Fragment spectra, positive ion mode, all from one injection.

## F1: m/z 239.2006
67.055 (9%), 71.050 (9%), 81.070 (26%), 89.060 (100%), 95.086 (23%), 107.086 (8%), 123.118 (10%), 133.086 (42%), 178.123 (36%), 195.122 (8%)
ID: Likely formula C15H26O2 ([M+H]+, ion C15H27O2+). Confidence 0.93. Retention time: 197 s.
Annotated peaks: 123.118: C9H15+ | 107.086: C8H11+ | 95.086: C7H11+ | 81.070: C6H9+ | 71.050: C4H7O+ | 67.055: C5H7+

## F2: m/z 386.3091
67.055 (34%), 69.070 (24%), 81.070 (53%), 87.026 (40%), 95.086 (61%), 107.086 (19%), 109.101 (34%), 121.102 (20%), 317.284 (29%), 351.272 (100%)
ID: Ion C22H44NO2S+; neutral C22H43NO2S, RDBE 2; structure open. Retention time: 289 s.
Annotated peaks: 351.272: C22H39OS+ | 317.284: C22H37O+ | 121.102: C9H13+ | 109.101: C8H13+ | 107.086: C8H11+ | 95.086: C7H11+ | 87.026: C4H7S+ | 81.070: C6H9+ | 69.070: C5H9+ | 67.055: C5H7+

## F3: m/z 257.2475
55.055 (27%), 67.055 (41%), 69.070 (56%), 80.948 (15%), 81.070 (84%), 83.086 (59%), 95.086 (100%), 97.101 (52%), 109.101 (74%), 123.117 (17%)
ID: The ion is C16H33O2+. Likely class: Fatty Acyls. Confidence 1.00. Retention time: 246 s.
Annotated peaks: 123.117: C9H15+ | 109.101: C8H13+ | 97.101: C7H13+ | 95.086: C7H11+ | 83.086: C6H11+ | 81.070: C6H9+ | 69.070: C5H9+ | 67.055: C5H7+ | 55.055: C4H7+

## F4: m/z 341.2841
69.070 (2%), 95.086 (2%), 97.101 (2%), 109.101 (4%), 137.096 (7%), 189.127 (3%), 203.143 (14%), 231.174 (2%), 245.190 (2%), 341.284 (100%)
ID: Best ion formula, uncertain: C24H37O+. Confidence 0.74. Retention time: 355 s.
Annotated peaks: 341.284: C24H37O+ (precursor) | 245.190: C17H25O+ | 231.174: C16H23O+ | 203.143: C14H19O+ | 189.127: C13H17O+ | 137.096: C9H13O+ | 109.101: C8H13+ | 97.101: C7H13+ | 95.086: C7H11+ | 69.070: C5H9+
Candidates for C24H36O [M+H]+, with the chance of each: CC(=O)C1=CCC2(C)C3CCC4C(C)(C)CCCC4(C)C3=CCC12C (in silico) 0.06 | CC1=CC2C3C(C)(C)C3(C)C(C)C(C)C2(C)C2C=C(C)C(=O)C2(C)C1 0.05 | CC1(C)CCCC2(C)C3CCC4(C)C5COCC5=CCC4C3=CCC12 (in silico) 0.03 | something else 0.86

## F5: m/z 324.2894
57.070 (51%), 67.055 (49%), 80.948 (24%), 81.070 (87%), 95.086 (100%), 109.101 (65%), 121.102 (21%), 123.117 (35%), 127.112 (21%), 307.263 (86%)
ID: The ion is C20H38NO2+. Confidence 1.00. Retention time: 283 s.
Annotated peaks: 307.263: C20H35O2+ | 127.112: C8H15O+ | 123.117: C9H15+ | 121.102: C9H13+ | 109.101: C8H13+ | 95.086: C7H11+ | 81.070: C6H9+ | 67.055: C5H7+ | 57.070: C4H9+

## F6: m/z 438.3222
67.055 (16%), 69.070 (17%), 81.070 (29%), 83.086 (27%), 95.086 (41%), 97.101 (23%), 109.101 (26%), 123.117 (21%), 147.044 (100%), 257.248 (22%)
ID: Likely formula C25H40O5 ([M+NH4]+, ion C25H44NO5+). Confidence 0.93. Retention time: 247 s.
Annotated peaks: 257.248: C16H33O2+ | 147.044: C9H7O2+ | 123.117: C9H15+ | 109.101: C8H13+ | 97.101: C7H13+ | 95.086: C7H11+ | 83.086: C6H11+ | 81.070: C6H9+ | 69.070: C5H9+ | 67.055: C5H7+

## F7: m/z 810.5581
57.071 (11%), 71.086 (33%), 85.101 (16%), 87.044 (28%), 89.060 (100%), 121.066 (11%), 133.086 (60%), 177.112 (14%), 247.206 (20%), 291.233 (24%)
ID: Likely formula C41H76O14 ([M+NH4]+, ion C41H80NO14+). Likely class: Phenol ethers. Confidence 0.94. Retention time: 280 s.
Annotated peaks: 291.233: C19H31O2+ | 247.206: C17H27O+ | 177.112: C8H17O4+ | 133.086: C6H13O3+ | 121.066: C8H9O+ | 89.060: C4H9O2+ | 87.044: C4H7O2+ | 85.101: C6H13+ | 71.086: C5H11+ | 57.071: C4H9+
Candidates for C41H76O14 [M+NH4]+, with the chance of each: CCCCCCCCCc1ccc(OCCOCCOCCOCCOCCOCCOCCOCCOCCOCCOCCOCCOCCO)cc1 0.46 | CCCCCCC(C)(C)c1ccc(OCCOCCOCCOCCOCCOCCOCCOCCOCCOCCOCCOCCOCCO)cc1 0.07 | CCC(C)CCC(CC)c1ccc(OCCOCCOCCOCCOCCOCCOCCOCCOCCOCCOCCOCCOCCO)cc1 0.05 | CCCCCC(C)(CC)c1ccc(OCCOCCOCCOCCOCCOCCOCCOCCOCCOCCOCCOCCOCCO)cc1 0.04 | something else 0.38

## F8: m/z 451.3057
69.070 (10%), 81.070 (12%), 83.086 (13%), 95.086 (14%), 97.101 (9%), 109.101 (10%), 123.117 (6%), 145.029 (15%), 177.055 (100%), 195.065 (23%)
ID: Likely formula C26H42O6 ([M+H]+, ion C26H43O6+). Likely class: Fatty Acyls. Confidence 0.98. Retention time: 245 s.
Annotated peaks: 195.065: C10H11O4+ | 177.055: C10H9O3+ | 145.029: C9H5O2+ | 123.117: C9H15+ | 109.101: C8H13+ | 97.101: C7H13+ | 95.086: C7H11+ | 83.086: C6H11+ | 81.070: C6H9+ | 69.070: C5H9+

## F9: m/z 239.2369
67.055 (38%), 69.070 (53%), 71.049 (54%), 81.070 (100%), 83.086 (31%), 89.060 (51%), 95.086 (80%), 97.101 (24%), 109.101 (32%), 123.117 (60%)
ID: The ion is C16H31O+. Confidence 1.00. Retention time: 195 s.
Annotated peaks: 123.117: C9H15+ | 109.101: C8H13+ | 97.101: C7H13+ | 95.086: C7H11+ | 83.086: C6H11+ | 81.070: C6H9+ | 71.049: C4H7O+ | 69.070: C5H9+ | 67.055: C5H7+

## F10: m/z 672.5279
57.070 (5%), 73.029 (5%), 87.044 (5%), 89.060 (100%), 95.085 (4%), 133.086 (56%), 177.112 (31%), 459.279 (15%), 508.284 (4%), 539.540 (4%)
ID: Likely formula C34H70O11 ([M+NH4]+, ion C34H74NO11+). Confidence 0.91. Retention time: 318 s.
Annotated peaks: 459.279: C20H43O11+ | 177.112: C8H17O4+ | 133.086: C6H13O3+ | 89.060: C4H9O2+ | 87.044: C4H7O2+ | 73.029: C3H5O2+ | 57.070: C4H9+
Candidates for C34H70O11 [M+NH4]+, with the chance of each: CCCCCCCCCCCCCCOCCOCCOCCOCCOCCOCCOCCOCCOCCOCCO 0.28 | CCCCCCCCCCCCC(C)OCCOCCOCCOCCOCCOCCOCCOCCOCCOCCO (in silico) 0.05 | something else 0.67

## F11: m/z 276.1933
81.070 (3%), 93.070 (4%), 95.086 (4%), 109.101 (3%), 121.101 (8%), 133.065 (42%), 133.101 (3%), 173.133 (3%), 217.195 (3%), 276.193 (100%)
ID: The ion is C15H27NNaO2+. Another ion of the same compound would help confirm this. Confidence 0.97. Retention time: 220 s.
Annotated peaks: 276.193: C15H27NNaO2+ (precursor) | 173.133: C13H17+ | 133.101: C10H13+ | 133.065: C9H9O+ | 121.101: C9H13+ | 109.101: C8H13+ | 95.086: C7H11+ | 93.070: C7H9+ | 81.070: C6H9+

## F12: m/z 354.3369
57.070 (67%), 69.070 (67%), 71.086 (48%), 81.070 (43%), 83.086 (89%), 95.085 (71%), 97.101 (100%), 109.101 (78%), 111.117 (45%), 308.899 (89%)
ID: The ion is C22H44NO2+. Confidence 1.00. Retention time: 322 s.
Annotated peaks: 111.117: C8H15+ | 109.101: C8H13+ | 97.101: C7H13+ | 95.085: C7H11+ | 83.086: C6H11+ | 81.070: C6H9+ | 71.086: C5H11+ | 69.070: C5H9+ | 57.070: C4H9+

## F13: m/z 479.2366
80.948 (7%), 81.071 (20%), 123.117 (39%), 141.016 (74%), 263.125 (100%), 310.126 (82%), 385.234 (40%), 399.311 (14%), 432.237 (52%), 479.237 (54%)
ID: Likely formula C22H36N2O8 ([M+Na]+, ion C22H36N2NaO8+). Likely class: Prenol lipids. Confidence 0.91. Retention time: 293 s.
Annotated peaks: 479.237: C22H36N2NaO8+ (precursor) | 385.234: C19H33N2O6+ | 310.126: C13H21NNaO6+ | 141.016: C4H6NaO4+ | 123.117: C9H15+ | 81.071: C6H9+

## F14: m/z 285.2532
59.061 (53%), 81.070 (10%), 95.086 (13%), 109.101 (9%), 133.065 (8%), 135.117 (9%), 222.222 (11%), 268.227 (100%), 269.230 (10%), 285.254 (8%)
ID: The ion is C16H33N2O2+. Confidence 0.94. Retention time: 200 s.
Annotated peaks: 285.254: C16H33N2O2+ (precursor) | 268.227: C16H30NO2+ | 222.222: C15H28N+ | 135.117: C10H15+ | 133.065: C9H9O+ | 109.101: C8H13+ | 95.086: C7H11+ | 81.070: C6H9+ | 59.061: C2H7N2+
Candidates for C16H29NO2 [M+NH4]+, with the chance of each: 15-cyanopentadecanoic acid, N#CCCCCCCCCCCCCCCC(=O)O 0.18 | something else 0.82

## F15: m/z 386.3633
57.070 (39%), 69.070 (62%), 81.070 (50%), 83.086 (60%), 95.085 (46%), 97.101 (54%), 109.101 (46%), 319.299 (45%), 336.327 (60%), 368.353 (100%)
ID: The ion is C23H48NO3+. Confidence 0.99. Retention time: 305 s.
Annotated peaks: 368.353: C23H46NO2+ | 336.327: C22H42NO+ | 319.299: C22H39O+ | 109.101: C8H13+ | 97.101: C7H13+ | 95.085: C7H11+ | 83.086: C6H11+ | 81.070: C6H9+ | 69.070: C5H9+ | 57.070: C4H9+

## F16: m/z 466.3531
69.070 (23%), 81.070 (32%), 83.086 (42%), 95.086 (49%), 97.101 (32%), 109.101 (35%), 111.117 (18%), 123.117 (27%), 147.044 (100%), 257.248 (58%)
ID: Likely formula C27H44O5 ([M+NH4]+, ion C27H48NO5+). Confidence 0.95. Retention time: 245 s.
Annotated peaks: 257.248: C16H33O2+ | 147.044: C9H7O2+ | 123.117: C9H15+ | 111.117: C8H15+ | 109.101: C8H13+ | 97.101: C7H13+ | 95.086: C7H11+ | 83.086: C6H11+ | 81.070: C6H9+ | 69.070: C5H9+

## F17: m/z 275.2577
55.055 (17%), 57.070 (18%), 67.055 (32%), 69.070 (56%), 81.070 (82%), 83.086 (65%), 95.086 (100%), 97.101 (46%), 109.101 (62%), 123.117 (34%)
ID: Likely formula C16H34O3 ([M+H]+, ion C16H35O3+). Confidence 0.95. Retention time: 195 s.
Annotated peaks: 123.117: C9H15+ | 109.101: C8H13+ | 97.101: C7H13+ | 95.086: C7H11+ | 83.086: C6H11+ | 81.070: C6H9+ | 69.070: C5H9+ | 67.055: C5H7+ | 57.070: C4H9+ | 55.055: C4H7+

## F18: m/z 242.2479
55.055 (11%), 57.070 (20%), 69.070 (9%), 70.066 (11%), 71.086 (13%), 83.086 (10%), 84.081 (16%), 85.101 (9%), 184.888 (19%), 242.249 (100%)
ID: Likely formula C15H31NO ([M+H]+, ion C15H32NO+). Confidence 0.96. Retention time: 338 s.
Annotated peaks: 242.249: C15H32NO+ (precursor) | 85.101: C6H13+ | 84.081: C5H10N+ | 83.086: C6H11+ | 71.086: C5H11+ | 70.066: C4H8N+ | 69.070: C5H9+ | 57.070: C4H9+ | 55.055: C4H7+

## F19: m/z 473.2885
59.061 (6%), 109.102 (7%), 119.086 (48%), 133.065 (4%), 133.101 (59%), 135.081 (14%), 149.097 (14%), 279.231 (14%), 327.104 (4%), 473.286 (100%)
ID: Likely formula C26H42O6 ([M+Na]+, ion C26H42NaO6+). Another ion of the same compound would help confirm this. Confidence 0.91. Retention time: 246 s.
Annotated peaks: 473.286: C26H42NaO6+ (precursor) | 279.231: C16H32NaO2+ | 149.097: C10H13O+ | 135.081: C9H11O+ | 133.101: C10H13+ | 133.065: C9H9O+ | 119.086: C9H11+ | 109.102: C8H13+

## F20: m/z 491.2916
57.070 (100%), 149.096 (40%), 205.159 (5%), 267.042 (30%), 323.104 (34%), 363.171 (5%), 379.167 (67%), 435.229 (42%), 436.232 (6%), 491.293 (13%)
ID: Likely formula C28H43O5P ([M+H]+, ion C28H44O5P+). Confidence 0.97. Retention time: 346 s.
Annotated peaks: 491.293: C28H44O5P+ (precursor) | 435.229: C24H36O5P+ | 379.167: C20H28O5P+ | 363.171: C20H28O4P+ | 323.104: C16H20O5P+ | 267.042: C12H12O5P+ | 205.159: C14H21O+ | 149.096: C10H13O+ | 57.070: C4H9+

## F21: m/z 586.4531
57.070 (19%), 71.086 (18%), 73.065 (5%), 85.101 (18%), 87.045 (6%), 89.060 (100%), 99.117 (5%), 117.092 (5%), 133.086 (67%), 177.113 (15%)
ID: Likely formula C29H60O10 ([M+NH4]+, ion C29H64NO10+). Confidence 0.99. Retention time: 278 s.
Annotated peaks: 177.113: C8H17O4+ | 133.086: C6H13O3+ | 117.092: C6H13O2+ | 99.117: C7H15+ | 89.060: C4H9O2+ | 87.045: C4H7O2+ | 85.101: C6H13+ | 73.065: C4H9O+ | 71.086: C5H11+ | 57.070: C4H9+
Candidates for C29H60O10 [M+NH4]+, with the chance of each: CCCCCCCCCCCOCCOCCOCCOCCOCCOCCOCCOCCOCCO 0.60 | something else 0.40

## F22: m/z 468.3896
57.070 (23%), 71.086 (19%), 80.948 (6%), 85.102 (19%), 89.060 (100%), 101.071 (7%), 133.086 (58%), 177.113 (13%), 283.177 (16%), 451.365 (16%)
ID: Likely formula C24H50O7 ([M+NH4]+, ion C24H54NO7+). Confidence 0.97. Retention time: 296 s.
Annotated peaks: 451.365: C24H51O7+ | 85.102: C6H13+ | 71.086: C5H11+ | 57.070: C4H9+
Candidates for C24H50O7 [M+NH4]+, with the chance of each: Hexaethylene glycol monododecyl ether, CCCCCCCCCCCCOCCOCCOCCOCCOCCOCCO 0.56 | something else 0.44

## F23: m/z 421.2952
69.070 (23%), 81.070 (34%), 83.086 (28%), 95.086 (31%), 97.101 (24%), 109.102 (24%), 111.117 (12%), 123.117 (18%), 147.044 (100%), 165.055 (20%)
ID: The ion is C25H41O5+. Confidence 1.00. Retention time: 244 s.
Annotated peaks: 165.055: C9H9O3+ | 147.044: C9H7O2+ | 123.117: C9H15+ | 111.117: C8H15+ | 109.102: C8H13+ | 97.101: C7H13+ | 95.086: C7H11+ | 83.086: C6H11+ | 81.070: C6H9+ | 69.070: C5H9+

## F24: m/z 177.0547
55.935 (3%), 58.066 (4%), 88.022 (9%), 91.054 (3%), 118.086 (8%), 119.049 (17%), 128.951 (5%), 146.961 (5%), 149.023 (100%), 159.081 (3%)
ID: The ion is C10H9O3+. May be an in-source fragment. Confidence 0.94. Retention time: 213 s.
Annotated peaks: 149.023: C8H5O3+ | 119.049: C8H7O+

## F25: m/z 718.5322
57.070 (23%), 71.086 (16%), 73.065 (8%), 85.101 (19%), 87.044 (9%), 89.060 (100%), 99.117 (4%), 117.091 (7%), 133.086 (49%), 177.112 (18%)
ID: Likely formula C35H72O13 ([M+NH4]+, ion C35H76NO13+). Confidence 0.99. Retention time: 275 s.
Annotated peaks: 177.112: C8H17O4+ | 133.086: C6H13O3+ | 117.091: C6H13O2+ | 99.117: C7H15+ | 89.060: C4H9O2+ | 87.044: C4H7O2+ | 85.101: C6H13+ | 73.065: C4H9O+ | 71.086: C5H11+ | 57.070: C4H9+
Candidates for C35H72O13 [M+NH4]+, with the chance of each: CCCCCCCCCCCOCCOCCOCCOCCOCCOCCOCCOCCOCCOCCOCCOCCO 0.48 | something else 0.52

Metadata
Source given for the study: environmental samples
MS platform: Q Exactive
Preparation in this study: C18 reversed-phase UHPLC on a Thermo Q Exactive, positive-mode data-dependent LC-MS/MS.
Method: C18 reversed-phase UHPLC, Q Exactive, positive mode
Project: EMP 500 Metabolomics
